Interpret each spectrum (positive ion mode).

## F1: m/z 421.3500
strong (>30%): 57.0704 [C4H9+] 71.0858 [C5H11+] 85.1013 [C6H13+] 89.0597 133.0859
medium (5-30%): 177.1122 239.1489 [C10H23O6+ (C13H26 lost)]
weak (<5%): 69.0702 [C5H9+] 72.0891 73.0650 [C4H9O+] 83.0857 [C6H11+] 90.0630 97.1012 [C7H13+] 99.1168 [C7H15+] 107.0703 111.1168 [C8H15+] 113.1326 [C8H17+] 134.0894 151.0964 [C6H15O4+] 195.1228 [C8H19O5+] 421.3528 [precursor]
-> Level 3: related to the [M+H]+ ion of Laureth-5, CCCCCCCCCCCCOCCOCCOCCOCCOCCO, with +CH2 (+14.0157 Da). Ion C23H49O6+, neutral C23H48O6. Reads as one more CH2 (methylated form or homolog). The formula is firmer than the structure. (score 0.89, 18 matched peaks). Eluted at 4.6 min.

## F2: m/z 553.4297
strong (>30%): 57.0704 [C4H9+] 71.0858 [C5H11+] 89.0598 [C4H9O2+] 133.0860
medium (5-30%): 69.0702 [C5H9+] 73.0651 [C4H9O+] 85.1013 [C6H13+] 87.0441 [C4H7O2+] 117.0911 [C6H13O2+] 177.1122 [C8H17O4+]
weak (<5%): 83.0857 90.0630 97.1012 99.0441 99.1168 [C7H15+] 107.0704 111.1169 113.1325 134.0893 447.3468
-> Ion C29H61O9+, likely [M+H]+ of C29H60O9; structure open. Estimated probability 0.99. Eluted at 4.6 min.
Possible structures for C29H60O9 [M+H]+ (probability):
27% CCCCCCCCCCCCCOCCOCCOCCOCCOCCOCCOCCOCCO
3% CCCCCCC(C)CCCCCOCCOCCOCCOCCOCCOCCOCCOCCO (in silico)
70% not listed

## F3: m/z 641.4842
strong (>30%): 57.0703 [C4H9+] 71.0858 [C5H11+] 89.0597 [C4H9O2+] 133.0859
medium (5-30%): 73.0650 [C4H9O+] 85.1012 [C6H13+] 87.0441 [C4H7O2+] 117.0909 [C6H13O2+] 177.1121 [C8H17O4+]
weak (<5%): 69.0702 [C5H9+] 83.0856 90.0630 97.1013 99.1168 107.0703 111.1167 113.1323 131.0702 134.0892 447.3469
-> Ion C33H69O11+, likely [M+H]+ of C33H68O11; structure open. Estimated probability 0.99. Eluted at 4.6 min.
Possible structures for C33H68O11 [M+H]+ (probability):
30% C13-Alcohol-10-ethoxylate, CCCCCCCCCCCCCOCCOCCOCCOCCOCCOCCOCCOCCOCCOCCO
7% CC(C)CCCCCCCCCCOCCOCCOCCOCCOCCOCCOCCOCCOCCOCCO
63% not listed

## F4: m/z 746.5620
strong (>30%): 89.0597 [C4H9O2+] 133.0859
medium (5-30%): 57.0703 [C4H9+] 71.0858 [C5H11+] 73.0650 [C4H9O+] 85.1013 [C6H13+] 87.0441 [C4H7O2+] 117.0910 [C6H13O2+] 177.1122 [C8H17O4+]
weak (<5%): 69.0702 83.0857 90.0630 97.1012 99.1168 111.1168 113.1324 131.0704 134.0892 183.2106 221.1385 447.3476
-> Ion C37H80NO13+, likely [M+NH4]+ of C37H76O13; structure open. Likely class: Organooxygen compounds. Estimated probability 0.98. Eluted at 4.7 min.
Possible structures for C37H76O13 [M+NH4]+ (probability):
30% CCCCCCCCCCCCCOCCOCCOCCOCCOCCOCCOCCOCCOCCOCCOCCOCCO
6% CC(C)CCCCCCCCCCOCCOCCOCCOCCOCCOCCOCCOCCOCCOCCOCCOCCO
64% not listed

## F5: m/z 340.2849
strong (>30%): 60.0448 [C2H6NO+] 280.2630 [C18H34NO+ (C2H4O2 lost)] 298.2733 [C18H36NO2+ (C2H2O lost)] 340.2849 [precursor]
medium (5-30%): 55.0547 [C4H7+] 57.0704 [C4H9+] 67.0546 [C5H7+] 69.0702 [C5H9+] 81.0700 [C6H9+] 83.0856 [C6H11+] 95.0855 [C7H11+] 97.1012 [C7H13+] 107.0856 [C8H11+] 109.1012 [C8H13+] 111.1167 [C8H15+] 121.1012 123.1168 [C9H15+] 133.1011 135.1166 [C10H15+] 142.1590 [C9H20N+ (C11H18O3 lost)] 147.1169 [C11H15+ (C9H23NO3 lost)] 154.1225 [C9H16NO+ (C11H22O2 lost)] 172.1331 [C9H18NO2+ (C11H20O lost)] 245.2265 [C18H29+ (C2H9NO3 lost)] 263.2361 [C18H31O+ (C2H7NO2 lost)] 281.2676 299.2770 322.2744 [C20H36NO2+ (H2O lost)]
-> Ion C20H38NO3+, likely [M+H]+ of C20H37NO3; structure open. Likely class: Fatty Acyls. Estimated probability 0.80. Eluted at 4.7 min.

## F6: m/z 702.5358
strong (>30%): 57.0703 [C4H9+] 71.0858 [C5H11+] 89.0597 [C4H9O2+] 133.0859
medium (5-30%): 73.0650 [C4H9O+] 85.1013 [C6H13+] 87.0441 [C4H7O2+] 117.0910 [C6H13O2+] 177.1122 [C8H17O4+]
weak (<5%): 69.0702 83.0856 90.0630 97.1011 99.1168 111.1169 113.1324 131.0702 134.0891 183.2108 221.1385 271.2630
-> Ion C35H76NO12+, likely [M+NH4]+ of C35H72O12; structure open. Estimated probability 0.96. Eluted at 4.7 min.
Possible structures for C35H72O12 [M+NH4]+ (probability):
30% CCCCCCCCCCCCCOCCOCCOCCOCCOCCOCCOCCOCCOCCOCCOCCO
8% CC(C)CCCCCCCCCCOCCOCCOCCOCCOCCOCCOCCOCCOCCOCCOCCO
62% not listed

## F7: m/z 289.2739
strong (>30%): 57.0704 [C4H9+] 71.0858 [C5H11+] 85.1013 [C6H13+] 89.0597 191.1794 [C14H23+ (C3H14O3 lost)]
medium (5-30%): 107.0703 [C4H11O3+ (C13H26 lost)] 192.1828
weak (<5%): 58.0736 72.0891 86.1047 95.0855 99.1169 [C7H15+ (C10H22O3 lost)] 109.1011 135.1168
-> Ion C17H37O3+, likely [M+H]+ of C17H36O3; structure open. Estimated probability 0.99. Eluted at 4.7 min.
Possible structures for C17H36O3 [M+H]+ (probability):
27% 2-(2-tridecoxyethoxy)ethanol, CCCCCCCCCCCCCOCCOCCO
73% not listed

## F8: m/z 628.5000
strong (>30%): 57.0703 [C4H9+] 71.0858 [C5H11+] 85.1012 [C6H13+] 89.0597 [C4H9O2+] 133.0859
medium (5-30%): 73.0650 [C4H9O+] 87.0441 [C4H7O2+] 103.0390 117.0910 [C6H13O2+] 177.1121 [C8H17O4+]
weak (<5%): 59.0496 69.0702 [C5H9+] 83.0856 [C6H11+] 90.0630 97.1012 [C7H13+] 99.1167 [C7H15+] 103.0753 107.0703 [C4H11O3+] 111.1168 [C8H15+] 113.1324 [C8H17+] 125.1325 [C9H17+] 127.1480 [C9H19+] 131.0703 [C6H11O3+] 134.0892 147.0654 221.1379 [C10H21O5+] 415.2545 [C18H39O10+] 447.3475
-> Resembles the [M+NH4]+ spectrum of Polidocanol (CCCCCCCCCCCCOCCOCCOCCOCCOCCOCCOCCOCCOCCO, m/z 600.4681); the precursor differs by +C2H4. Ion C32H70NO10+, neutral C32H66O10. Likely change: C2H4 more (chain two carbons longer, or two methyls). The link is tentative. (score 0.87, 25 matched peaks). Eluted at 4.7 min.

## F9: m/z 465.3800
strong (>30%): 89.0598 133.0860
medium (5-30%): 57.0704 [C4H9+] 71.0859 [C5H11+] 85.1013 [C6H13+] 177.1123 283.1748 [C12H27O7+ (C13H26 lost)]
weak (<5%): 69.0702 73.0651 [C4H9O+] 87.0442 90.0631 97.1013 99.1169 107.0703 117.0911 134.0893 195.1230 239.1492 421.3528 447.3478
-> Ion C25H53O7+, likely [M+H]+ of C25H52O7; structure open. Estimated probability 0.97. Eluted at 4.8 min.
Possible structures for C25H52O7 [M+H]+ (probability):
30% CCCCCCCCCCCCCOCCOCCOCCOCCOCCOCCO
12% CC(C)CCCCCCCCCCOCCOCCOCCOCCOCCOCCO
58% not listed

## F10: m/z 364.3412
strong (>30%): 57.0704 [C4H9+] 71.0859 [C5H11+] 85.1013 [C6H13+] 89.0598 151.0966 [C6H15O4+]
medium (5-30%): 99.1169 [C7H15+] 107.0702 [C4H11O3+] 133.0860 152.1000 347.3164 [C20H43O4+ (NH3 lost)]
weak (<5%): 58.0737 69.0702 72.0891 81.0700 83.0858 85.0649 86.1045 90.0630 90.9766 95.0853 103.0391 109.1013 113.1324 127.1483 134.0894 158.9640 348.3191
-> Ion C20H46NO4+, likely [M+NH4]+ of C20H42O4; structure open. Estimated probability 0.99. Eluted at 4.8 min.
Possible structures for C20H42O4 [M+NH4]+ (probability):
44% 2-[2-(2-tetradecoxyethoxy)ethoxy]ethanol, CCCCCCCCCCCCCCOCCOCCOCCO
56% not listed

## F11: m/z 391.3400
strong (>30%): 57.0704 [C4H9+] 71.0858 [C5H11+] 85.1013 [C6H13+] 89.0598 133.0859 149.0234 195.1228 [C8H19O5+ (C14H28 lost)]
medium (5-30%): 59.0608 69.0702 [C5H9+] 81.0701 87.0441 [C4H7O2+] 95.0855 107.0706 [C4H11O3+] 109.0648 151.0963 [C6H15O4+] 175.0967 177.1128 196.1269
weak (<5%): 72.0893 83.0856 [C6H11+] 86.1047 90.0632 99.1169 [C7H15+] 103.0391 109.1012 113.0597 121.1015 391.3412 [precursor]
-> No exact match. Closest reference: 3,6,9,12-Tetraoxatetracosan-1-ol, CCCCCCCCCCCCOCCOCCOCCOCCO ([M+H]+ 363.3105), shifted by +28.0313 (+C2H4). Likely C22H46O5, observed as [M+H]+. Likely change: C2H4 more (chain two carbons longer, or two methyls). Treat the relationship as a lead only. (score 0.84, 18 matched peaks). Eluted at 4.8 min.

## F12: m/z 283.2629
strong (>30%): 55.0547 [C4H7+] 57.0704 [C4H9+] 69.0702 [C5H9+] 71.0858 [C5H11+] 81.0701 [C6H9+] 83.0856 [C6H11+] 85.1013 [C6H13+ (C12H22O2 lost)] 93.0699 [C7H9+ (C11H26O2 lost)] 95.0856 [C7H11+ (C11H24O2 lost)] 97.1013 [C7H13+ (C11H22O2 lost)] 107.0855 [C8H11+ (C10H24O2 lost)] 109.1012 [C8H13+ (C10H22O2 lost)] 121.1011 135.1168 [C10H15+ (C8H20O2 lost)] 149.1329 [C11H17+ (C7H18O2 lost)] 247.2419 [C18H31+ (2 H2O lost)] 283.2621 [precursor]
medium (5-30%): 67.0546 [C5H7+] 97.0648 [C6H9O+ (C12H26O lost)] 99.0804 [C6H11O+ (C12H24O lost)] 101.0595 [C5H9O2+ (C13H26 lost)] 111.0804 [C7H11O+ (C11H24O lost)] 111.1167 [C8H15+ (C10H20O2 lost)] 123.1169 [C9H15+ (C9H20O2 lost)] 125.0962 139.1122 [C9H15O+ (C9H20O lost)] 163.1482 177.1634
-> The ion is C18H35O2+. Estimated probability 1.00. Eluted at 4.8 min.

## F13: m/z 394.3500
strong (>30%): 57.0704 [C4H9+] 71.0859 [C5H11+] 89.0598 133.0860 195.1228 [C8H19O5+ (C13H29N lost)]
medium (5-30%): 69.0702 [C5H9+] 81.0701 [C6H9+] 83.0858 [C6H11+] 85.1013 [C6H13+] 93.0701 [C7H9+] 95.0855 [C7H11+] 97.1013 [C7H13+] 105.0698 [C8H9+] 107.0704 [C4H11O3+] 107.0856 [C8H11+] 109.1013 [C8H13+] 111.1169 [C8H15+] 121.1017 131.0856 [C10H11+] 133.1009 145.1013 [C11H13+] 147.1169 [C11H15+] 151.0967 [C6H15O4+] 159.1170 [C12H15+] 173.1324 [C13H17+] 177.1124 196.1263 377.3275 [C21H45O5+ (NH3 lost)]
-> Ion C21H48NO5+, likely [M+NH4]+ of C21H44O5; structure open. Estimated probability 0.94. Eluted at 4.9 min.
Possible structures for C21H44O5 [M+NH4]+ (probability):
30% 2-[2-[2-(2-tridecoxyethoxy)ethoxy]ethoxy]ethanol, CCCCCCCCCCCCCOCCOCCOCCOCCO
5% 2-[2-[2-[2-(11-methyldodecoxy)ethoxy]ethoxy]ethoxy]ethanol, CC(C)CCCCCCCCCCOCCOCCOCCOCCO
65% not listed

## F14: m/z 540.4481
strong (>30%): 71.0858 [C5H11+] 89.0597 133.0860
medium (5-30%): 57.0704 [C4H9+] 59.0496 [C3H7O+] 85.1013 [C6H13+] 117.0910 [C6H13O2+] 177.1123 327.2010 [C14H31O8+] 523.4205 [C28H59O8+ (NH3 lost)]
weak (<5%): 69.0702 73.0650 [C4H9O+] 83.0856 87.0441 [C4H7O2+] 90.0629 97.1012 99.1168 111.1170 113.1324 127.1481 134.0892 197.2262 221.1384 239.1486 285.2784 447.3468
-> Ion C28H62NO8+, likely [M+NH4]+ of C28H58O8; structure open. Estimated probability 0.98. Eluted at 4.9 min.
Possible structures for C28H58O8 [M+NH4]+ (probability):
48% CCCCCCCCCCCCCCOCCOCCOCCOCCOCCOCCOCCO
52% not listed

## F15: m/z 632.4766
strong (>30%): 57.0704 [C4H9+] 89.0598 133.0859
medium (5-30%): 71.0858 [C5H11+] 85.1012 [C6H13+] 87.0441 [C4H7O2+] 121.0648 [C8H9O+] 147.0805 [C10H11O+] 165.0914 [C10H13O2+] 177.1124 209.1175 [C12H17O3+] 289.2521 [C20H33O+] 333.2786 [C22H37O2+] 447.2585 [C22H39O9+ (C12H27N lost)]
weak (<5%): 69.0703 73.0651 81.0701 90.0631 93.0698 [C7H9+] 131.0704 [C6H11O3+] 134.0892 135.0804 149.0961 163.1124 [C11H15O+] 290.2552 334.2814 377.3053 447.3483
-> Ion C34H66NO9+, likely [M+NH4]+ of C34H62O9; structure open. Estimated probability 0.98. Eluted at 4.9 min.

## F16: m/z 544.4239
strong (>30%): 57.0704 [C4H9+] 71.0858 [C5H11+] 89.0597 121.0648 [C8H9O+] 133.0859 165.0910 [C10H13O2+] 359.2066 [C18H31O7+ (C12H27N lost)]
medium (5-30%): 85.1013 [C6H13+] 87.0441 [C4H7O2+] 93.0699 [C7H9+] 95.0855 [C7H11+] 109.1012 [C8H13+] 147.0804 [C10H11O+] 149.0960 177.1123 209.1172 [C12H17O3+] 289.2523 [C20H33O+] 333.2792 334.2817 360.2096 447.3466 [C28H47O4+ (C2H11NO3 lost)] 527.3946 [C30H55O7+ (NH3 lost)]
weak (<5%): 81.0700 [C6H9+] 90.0629 122.0683 134.0898 163.1122 [C11H15O+] 166.0950
-> Ion C30H58NO7+, likely [M+NH4]+ of C30H54O7; structure open. Likely class: Benzene and substituted derivatives. Estimated probability 1.00. Eluted at 4.9 min.

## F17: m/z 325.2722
strong (>30%): 57.0704 [C4H9+] 67.0547 [C5H7+] 69.0703 [C5H9+] 81.0701 [C6H9+] 95.0856 [C7H11+] 109.1013 [C8H13+] 123.1167 [C9H15+] 127.1119 [C8H15O+ (C12H22O2 lost)] 135.1169 [C10H15+ (C10H22O3 lost)] 169.1227 [C10H17O2+ (C10H20O lost)] 279.2315 325.2722 [precursor]
medium (5-30%): 55.0548 [C4H7+] 71.0495 [C4H7O+] 71.0859 [C5H11+] 79.0545 [C6H7+] 83.0858 [C6H11+] 85.0649 [C5H9O+] 87.0442 90.9766 93.0698 [C7H9+] 97.1013 [C7H13+] 107.0855 [C8H11+] 121.1012 137.1328 [C10H17+ (C10H20O3 lost)] 149.1320 [C11H17+ (C9H20O3 lost)] 307.1898 307.2632 [C20H35O2+ (H2O lost)]
-> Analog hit: FA 18:1 | [M+H]+ | delta +42.0106 | +C2H2O. Likely C20H36O3, observed as [M+H]+. The scaffold is a hypothesis. Eluted at 5.1 min.

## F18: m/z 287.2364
strong (>30%): 135.0805 287.2366 [precursor]
medium (5-30%): 57.0704 [C4H9+] 69.0701 [C5H9+] 81.0701 [C6H9+] 82.9452 95.0857 [C7H11+ (C13H20O lost)] 107.0855 [C8H11+ (C12H20O lost)] 109.1014 [C8H13+ (C12H18O lost)] 121.1014 123.1168 [C9H15+ (C11H16O lost)] 133.1011 135.1170 [C10H15+ (C10H16O lost)] 137.1324 [C10H17+ (C10H14O lost)] 149.1328 [C11H17+ (C9H14O lost)] 177.1269 [C12H17O+ (C8H14 lost)] 225.1851 251.2010
weak (<5%): 83.0857 [C6H11+] 97.1006 [C7H13+ (C13H18O lost)] 111.0803 [C7H11O+ (C13H20 lost)] 123.0807 125.0595 136.0833 159.1170 [C12H15+ (C8H16O lost)] 161.0970 [C11H13O+ (C9H18 lost)] 215.1790 [C16H23+ (C4H8O lost)] 269.2492
-> The ion is C20H31O+. Estimated probability 1.00. Eluted at 5.2 min.

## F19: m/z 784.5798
strong (>30%): 309.2783 [C20H37O2+]
medium (5-30%): 89.0598 [C4H9O2+] 133.0860 310.2816
weak (<5%): 69.0702 81.0700 83.0856 87.0441 95.0855 109.1012 177.1124
-> Ion C40H82NO13+, likely [M+NH4]+ of C40H78O13; structure open. Estimated probability 0.98. Eluted at 5.2 min.
Possible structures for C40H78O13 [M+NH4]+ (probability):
20% CCCCCCCCC=CCCCCCCCC(=O)OCCOCCOCCOCCOCCOCCOCCOCCOCCOCCOCCO (in silico)
80% not listed

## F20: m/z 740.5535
strong (>30%): 309.2781 [C20H37O2+]
medium (5-30%): 89.0597 [C4H9O2+] 133.0859 310.2815
weak (<5%): 69.0702 81.0700 83.0857 95.0855 97.1013 177.1122
-> Ion C38H78NO12+, likely [M+NH4]+ of C38H74O12; structure open. Likely class: Fatty Acyls. Estimated probability 1.00. Eluted at 5.2 min.
Possible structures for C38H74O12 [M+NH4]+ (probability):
22% CCCCCCCCC=CCCCCCCCC(=O)OCCOCCOCCOCCOCCOCCOCCOCCOCCOCCO (in silico)
78% not listed

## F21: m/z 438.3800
strong (>30%): 57.0704 [C4H9+] 71.0858 [C5H11+] 89.0597 133.0860
medium (5-30%): 69.0702 [C5H9+] 81.0701 [C6H9+] 83.0856 [C6H11+] 85.1014 [C6H13+] 90.9768 93.0698 [C7H9+] 95.0855 [C7H11+] 107.0858 [C8H11+] 109.0650 [C7H9O+] 109.1012 [C8H13+] 119.0857 [C9H11+] 121.1013 123.1168 [C9H15+] 133.1013 135.1169 [C10H15+] 137.1326 [C10H17+] 139.1118 [C9H15O+] 177.1122 189.1640 [C14H21+] 239.1490 [C10H23O6+ (C13H29N lost)] 421.3514 [C23H49O6+ (NH3 lost)]
weak (<5%): 97.1014 [C7H13+] 195.1220 [C8H19O5+] 422.3553
-> Ion C23H52NO6+, likely [M+NH4]+ of C23H48O6; structure open. Likely class: Organooxygen compounds. Estimated probability 0.96. Eluted at 5.3 min.
Possible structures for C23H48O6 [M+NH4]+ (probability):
29% 2-[2-[2-[2-(2-tridecoxyethoxy)ethoxy]ethoxy]ethoxy]ethanol, CCCCCCCCCCCCCOCCOCCOCCOCCOCCO
71% not listed

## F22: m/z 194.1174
strong (>30%): 135.0441 [C8H7O2+ (C3H9N lost)] 194.1174 [precursor]
medium (5-30%): 58.0656 [C3H8N+ (C8H8O2 lost)] 81.0700 [C6H9+ (C5H7NO2 lost)] 85.0648 [C5H9O+ (C6H7NO lost)] 89.0597 101.0597 [C5H9O2+ (C6H7N lost)] 135.1168 [C10H15+ (CHNO2 lost)]
weak (<5%): 59.0495 [C3H7O+ (C8H9NO lost)] 67.0545 [C5H7+ (C6H9NO2 lost)] 79.0542 83.0491 [C5H7O+ (C6H9NO lost)] 87.0441 93.0697 [C7H9+ (C4H7NO2 lost)] 95.0854 [C7H11+ (C4H5NO2 lost)] 105.0698 107.0488 107.0854 [C8H11+ (C3H5NO2 lost)] 109.0651 119.0859 121.1012 133.0860 133.1011 135.0800 136.0473 149.1331 151.1115 [C10H15O+ (HNCO lost)] 159.1164
-> The ion is C11H16NO2+. Estimated probability 1.00. Eluted at 5.3 min.
Possible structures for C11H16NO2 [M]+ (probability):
15% (4-carboxyphenyl)methyl-trimethylazanium, C[N+](C)(C)Cc1ccc(C(=O)O)cc1
85% not listed

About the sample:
Species: Homo sapiens
MS platform: Q Exactive
Method: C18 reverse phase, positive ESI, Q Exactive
Time: day 7
Material: oral cavity swab
Extract: ethanol-water (9:1)
